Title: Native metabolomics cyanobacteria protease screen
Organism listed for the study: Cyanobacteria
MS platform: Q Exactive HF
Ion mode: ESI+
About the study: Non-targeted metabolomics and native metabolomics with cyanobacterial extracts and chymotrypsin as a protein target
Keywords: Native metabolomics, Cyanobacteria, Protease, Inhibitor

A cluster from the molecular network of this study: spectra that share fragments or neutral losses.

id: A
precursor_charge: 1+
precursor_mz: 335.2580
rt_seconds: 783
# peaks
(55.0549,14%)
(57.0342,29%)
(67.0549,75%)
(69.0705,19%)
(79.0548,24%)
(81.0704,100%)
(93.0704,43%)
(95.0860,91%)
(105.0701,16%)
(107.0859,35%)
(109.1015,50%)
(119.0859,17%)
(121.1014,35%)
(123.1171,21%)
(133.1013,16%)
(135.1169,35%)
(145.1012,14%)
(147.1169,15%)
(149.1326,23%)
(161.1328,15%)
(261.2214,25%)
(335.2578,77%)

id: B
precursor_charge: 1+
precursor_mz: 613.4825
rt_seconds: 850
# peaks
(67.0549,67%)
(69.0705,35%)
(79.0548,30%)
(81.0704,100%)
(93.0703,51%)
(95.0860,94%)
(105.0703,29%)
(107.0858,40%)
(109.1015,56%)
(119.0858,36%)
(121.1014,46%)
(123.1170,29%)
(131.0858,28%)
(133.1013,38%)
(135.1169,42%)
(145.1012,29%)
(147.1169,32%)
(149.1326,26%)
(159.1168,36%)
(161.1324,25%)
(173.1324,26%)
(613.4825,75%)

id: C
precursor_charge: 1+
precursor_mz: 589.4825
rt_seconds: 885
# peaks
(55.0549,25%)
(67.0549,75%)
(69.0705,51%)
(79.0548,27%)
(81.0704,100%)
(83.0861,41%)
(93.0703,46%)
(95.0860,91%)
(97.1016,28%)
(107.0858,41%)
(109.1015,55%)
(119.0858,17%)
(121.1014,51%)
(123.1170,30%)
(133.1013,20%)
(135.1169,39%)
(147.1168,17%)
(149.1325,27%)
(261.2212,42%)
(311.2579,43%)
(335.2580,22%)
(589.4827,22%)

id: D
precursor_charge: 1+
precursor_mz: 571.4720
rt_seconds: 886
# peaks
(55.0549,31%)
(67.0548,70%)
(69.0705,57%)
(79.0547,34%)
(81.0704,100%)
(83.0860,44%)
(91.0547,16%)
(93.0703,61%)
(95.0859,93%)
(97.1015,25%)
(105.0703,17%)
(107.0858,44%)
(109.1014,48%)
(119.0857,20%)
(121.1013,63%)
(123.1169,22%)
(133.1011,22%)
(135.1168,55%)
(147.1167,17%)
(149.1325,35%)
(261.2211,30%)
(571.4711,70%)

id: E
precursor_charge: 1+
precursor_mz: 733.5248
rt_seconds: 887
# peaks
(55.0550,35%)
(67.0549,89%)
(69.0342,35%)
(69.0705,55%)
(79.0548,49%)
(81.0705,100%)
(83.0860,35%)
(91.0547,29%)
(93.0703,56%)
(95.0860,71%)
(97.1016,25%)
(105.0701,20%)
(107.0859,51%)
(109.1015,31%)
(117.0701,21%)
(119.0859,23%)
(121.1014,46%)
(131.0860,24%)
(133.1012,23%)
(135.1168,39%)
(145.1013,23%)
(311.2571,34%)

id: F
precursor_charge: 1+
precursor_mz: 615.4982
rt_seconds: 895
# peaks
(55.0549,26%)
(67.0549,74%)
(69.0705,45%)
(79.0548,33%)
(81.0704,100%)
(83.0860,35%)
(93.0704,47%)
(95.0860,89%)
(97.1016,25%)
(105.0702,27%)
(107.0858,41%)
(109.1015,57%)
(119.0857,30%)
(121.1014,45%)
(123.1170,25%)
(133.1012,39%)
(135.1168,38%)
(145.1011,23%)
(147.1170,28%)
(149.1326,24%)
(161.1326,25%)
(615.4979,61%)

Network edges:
C to F: +26.0157, +C2H2
D to C: +18.0106, +H2O
A to C: +254.2246, +C16H30O2
C to E: +144.0423, +C6H8O4
B to F: +2.0157, +H2

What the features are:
C: Main product ions: 95.0860 C7H11+, 81.0704 C6H9+, 67.0549 C5H7+. Ion C37H65O5+, likely [M+H]+ of C37H64O5; structure open. Class: Glycerolipids.
F: Main product ions: 95.0860 C7H11+, 81.0704 C6H9+. Ion C39H67O5+, likely [M+H]+ of C39H66O5; structure open. Class: Glycerolipids.
D: Composition C37H63O4+; not identified further. Class: Glycerolipids.
A: Composition C21H35O3+; not identified further.
E: Assigned ions: 95.0860 C7H11+, 93.0703 C7H9+, 81.0705 C6H9+, 67.0549 C5H7+. Best formula C43H72O9 as [M+H]+; not identified further.
B: Ion C39H65O5+, likely [M+H]+ of C39H64O5; structure open.
